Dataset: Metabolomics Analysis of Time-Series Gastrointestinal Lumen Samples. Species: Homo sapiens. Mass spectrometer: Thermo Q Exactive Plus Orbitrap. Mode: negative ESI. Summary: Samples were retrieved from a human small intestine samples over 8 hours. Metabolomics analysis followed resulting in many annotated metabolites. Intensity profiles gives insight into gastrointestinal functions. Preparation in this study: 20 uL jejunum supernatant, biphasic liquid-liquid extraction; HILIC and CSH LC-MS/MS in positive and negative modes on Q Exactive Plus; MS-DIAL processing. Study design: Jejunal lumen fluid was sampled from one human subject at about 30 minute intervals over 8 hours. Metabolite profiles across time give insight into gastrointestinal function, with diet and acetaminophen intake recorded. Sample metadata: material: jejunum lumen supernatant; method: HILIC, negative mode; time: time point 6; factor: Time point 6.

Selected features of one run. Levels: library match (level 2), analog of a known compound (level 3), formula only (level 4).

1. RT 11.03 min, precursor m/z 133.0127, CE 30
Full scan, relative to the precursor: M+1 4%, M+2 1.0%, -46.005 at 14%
mass: 133.0128 | RelativeIntensity: 21 | annotation: C4H5O5- (precursor)
mass: 115.0020 | RelativeIntensity: 100 | annotation: C4H3O4- (loss of H2O)
mass: 102.1210 | RelativeIntensity: 10
mass: 72.9917 | RelativeIntensity: 18 | annotation: C2HO3- (loss of C2H4O2)
mass: 71.0124 | RelativeIntensity: 71 | annotation: C3H3O2- (loss of CH2O3)
mass: 60.0750 | RelativeIntensity: 9
Annotation: Composition C4H5O5-; not identified further. Estimated probability 0.92.

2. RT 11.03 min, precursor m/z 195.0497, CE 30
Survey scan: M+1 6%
mass: 195.0496 | RelativeIntensity: 100 | annotation: C6H11O7- (precursor)
mass: 168.9284 | RelativeIntensity: 4
mass: 159.0287 | RelativeIntensity: 5
mass: 150.9144 | RelativeIntensity: 5
mass: 129.0178 | RelativeIntensity: 50 | annotation: C5H5O4- (loss of CH6O3)
mass: 99.0074 | RelativeIntensity: 15 | annotation: C4H3O3- (loss of C2H8O4)
mass: 87.0071 | RelativeIntensity: 16 | annotation: C3H3O3-
mass: 75.0072 | RelativeIntensity: 71 | annotation: C2H3O3-
mass: 71.0122 | RelativeIntensity: 5 | annotation: C3H3O2-
mass: 59.0123 | RelativeIntensity: 9 | annotation: C2H3O2-
Annotation: [M-H]- of C6H12O7. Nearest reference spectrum Gluconic acid, O=C(O)C(O)C(O)C(O)C(O)CO; the fit is partial, so an isomer is as likely. (Organic oxygen compounds > Organooxygen compounds)

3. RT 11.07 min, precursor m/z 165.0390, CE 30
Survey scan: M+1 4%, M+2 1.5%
mass: 165.0390 | RelativeIntensity: 82 | annotation: C5H9O6- (precursor)
mass: 147.0281 | RelativeIntensity: 3
mass: 136.9305 | RelativeIntensity: 21
mass: 132.1698 | RelativeIntensity: 2
mass: 129.0176 | RelativeIntensity: 23 | annotation: C5H5O4- (loss of 2 H2O)
mass: 101.0224 | RelativeIntensity: 2
mass: 99.0069 | RelativeIntensity: 8 | annotation: C4H3O3- (loss of CH6O3)
mass: 96.9679 | RelativeIntensity: 4
mass: 87.0069 | RelativeIntensity: 9 | annotation: C3H3O3- (loss of C2H6O3)
mass: 85.0273 | RelativeIntensity: 3
mass: 75.0072 | RelativeIntensity: 100 | annotation: C2H3O3- (loss of C3H6O3)
mass: 72.9913 | RelativeIntensity: 2
mass: 59.0122 | RelativeIntensity: 9 | annotation: C2H3O2-
mass: 57.0330 | RelativeIntensity: 4 | annotation: C3H5O-
Annotation: Composition C5H9O6-; not identified further. Likely class: Organooxygen compounds. May be an in-source fragment. Estimated probability 1.00.

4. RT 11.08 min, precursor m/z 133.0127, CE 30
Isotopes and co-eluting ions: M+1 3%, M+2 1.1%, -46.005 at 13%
mass: 133.0132 | RelativeIntensity: 42 | annotation: C4H5O5- (precursor)
mass: 115.0021 | RelativeIntensity: 100 | annotation: C4H3O4- (loss of H2O)
mass: 100.9243 | RelativeIntensity: 11
mass: 82.9118 | RelativeIntensity: 11
mass: 71.0124 | RelativeIntensity: 68 | annotation: C3H3O2- (loss of CH2O3)
Annotation: Composition C4H5O5-; not identified further. Estimated probability 0.92.

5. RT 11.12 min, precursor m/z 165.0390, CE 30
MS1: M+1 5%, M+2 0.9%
mass: 165.0390 | RelativeIntensity: 75 | annotation: C5H9O6- (precursor)
mass: 136.9310 | RelativeIntensity: 21
mass: 129.0177 | RelativeIntensity: 21 | annotation: C5H5O4- (loss of 2 H2O)
mass: 99.0068 | RelativeIntensity: 8 | annotation: C4H3O3- (loss of CH6O3)
mass: 96.9680 | RelativeIntensity: 8
mass: 89.0222 | RelativeIntensity: 3
mass: 87.0071 | RelativeIntensity: 8 | annotation: C3H3O3- (loss of C2H6O3)
mass: 85.0279 | RelativeIntensity: 3
mass: 75.0072 | RelativeIntensity: 100 | annotation: C2H3O3- (loss of C3H6O3)
mass: 71.0119 | RelativeIntensity: 4
mass: 59.0122 | RelativeIntensity: 9 | annotation: C2H3O2-
mass: 57.0331 | RelativeIntensity: 3
Annotation: Composition C5H9O6-; not identified further. Likely class: Organooxygen compounds. May be an in-source fragment. Estimated probability 1.00.

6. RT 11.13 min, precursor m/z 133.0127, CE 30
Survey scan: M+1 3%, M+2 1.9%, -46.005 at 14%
mass: 133.0129 | RelativeIntensity: 16 | annotation: C4H5O5- (precursor)
mass: 115.0021 | RelativeIntensity: 100 | annotation: C4H3O4- (loss of H2O)
mass: 72.9917 | RelativeIntensity: 12 | annotation: C2HO3- (loss of C2H4O2)
mass: 71.0123 | RelativeIntensity: 65 | annotation: C3H3O2- (loss of CH2O3)
Annotation: Composition C4H5O5-; not identified further. Estimated probability 0.92.

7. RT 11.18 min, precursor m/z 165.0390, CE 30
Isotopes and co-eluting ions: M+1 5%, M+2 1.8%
mass: 165.0389 | RelativeIntensity: 77 | annotation: C5H9O6- (precursor)
mass: 147.0282 | RelativeIntensity: 4
mass: 136.9309 | RelativeIntensity: 19
mass: 129.0181 | RelativeIntensity: 23 | annotation: C5H5O4- (loss of 2 H2O)
mass: 99.0072 | RelativeIntensity: 4 | annotation: C4H3O3- (loss of CH6O3)
mass: 96.9678 | RelativeIntensity: 3
mass: 93.9190 | RelativeIntensity: 2
mass: 87.0070 | RelativeIntensity: 5 | annotation: C3H3O3- (loss of C2H6O3)
mass: 85.0281 | RelativeIntensity: 3
mass: 75.0072 | RelativeIntensity: 100 | annotation: C2H3O3- (loss of C3H6O3)
mass: 72.9915 | RelativeIntensity: 8 | annotation: C2HO3- (loss of C3H8O3)
mass: 71.0121 | RelativeIntensity: 2
mass: 59.0122 | RelativeIntensity: 9 | annotation: C2H3O2-
mass: 57.0330 | RelativeIntensity: 4
Annotation: Composition C5H9O6-; not identified further. Likely class: Organooxygen compounds. May be an in-source fragment. Estimated probability 1.00.

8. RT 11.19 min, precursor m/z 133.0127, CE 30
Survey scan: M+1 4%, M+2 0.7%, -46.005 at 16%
mass: 133.0129 | RelativeIntensity: 19 | annotation: C4H5O5- (precursor)
mass: 115.0019 | RelativeIntensity: 100 | annotation: C4H3O4- (loss of H2O)
mass: 71.0123 | RelativeIntensity: 92 | annotation: C3H3O2- (loss of CH2O3)
Annotation: Composition C4H5O5-; not identified further. Estimated probability 0.92.

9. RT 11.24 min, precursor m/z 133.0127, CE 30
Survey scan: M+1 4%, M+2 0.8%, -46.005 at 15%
mass: 115.0022 | RelativeIntensity: 100 | annotation: C4H3O4- (loss of H2O)
mass: 72.9916 | RelativeIntensity: 20 | annotation: C2HO3- (loss of C2H4O2)
mass: 71.0123 | RelativeIntensity: 96 | annotation: C3H3O2- (loss of CH2O3)
Annotation: Composition C4H5O5-; not identified further. Estimated probability 0.92.

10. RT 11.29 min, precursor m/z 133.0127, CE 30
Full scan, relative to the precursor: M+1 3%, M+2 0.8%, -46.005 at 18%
mass: 133.0121 | RelativeIntensity: 16 | annotation: C4H5O5- (precursor)
mass: 115.0020 | RelativeIntensity: 100 | annotation: C4H3O4- (loss of H2O)
mass: 95.0535 | RelativeIntensity: 11
mass: 71.0122 | RelativeIntensity: 59 | annotation: C3H3O2- (loss of CH2O3)
Annotation: Composition C4H5O5-; not identified further. Estimated probability 0.92.

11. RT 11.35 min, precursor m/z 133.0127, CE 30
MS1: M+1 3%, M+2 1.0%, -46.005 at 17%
mass: 115.0021 | RelativeIntensity: 100 | annotation: C4H3O4- (loss of H2O)
mass: 78.9513 | RelativeIntensity: 11
mass: 71.0406 | RelativeIntensity: 12
mass: 71.0122 | RelativeIntensity: 73 | annotation: C3H3O2- (loss of CH2O3)
Annotation: Composition C4H5O5-; not identified further. Estimated probability 1.00.

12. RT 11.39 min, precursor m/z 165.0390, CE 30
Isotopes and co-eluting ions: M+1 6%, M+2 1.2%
mass: 165.0390 | RelativeIntensity: 99 | annotation: C5H9O6- (precursor)
mass: 147.0285 | RelativeIntensity: 7 | annotation: C5H7O5- (loss of H2O)
mass: 136.9302 | RelativeIntensity: 33
mass: 129.0177 | RelativeIntensity: 26 | annotation: C5H5O4- (loss of 2 H2O)
mass: 99.0074 | RelativeIntensity: 5 | annotation: C4H3O3- (loss of CH6O3)
mass: 96.9679 | RelativeIntensity: 16
mass: 87.0073 | RelativeIntensity: 9 | annotation: C3H3O3- (loss of C2H6O3)
mass: 75.0071 | RelativeIntensity: 100 | annotation: C2H3O3- (loss of C3H6O3)
mass: 59.0123 | RelativeIntensity: 5 | annotation: C2H3O2-
mass: 57.0329 | RelativeIntensity: 6 | annotation: C3H5O-
Annotation: Composition C5H9O6-; not identified further. Likely class: Organooxygen compounds. May be an in-source fragment. Estimated probability 1.00.
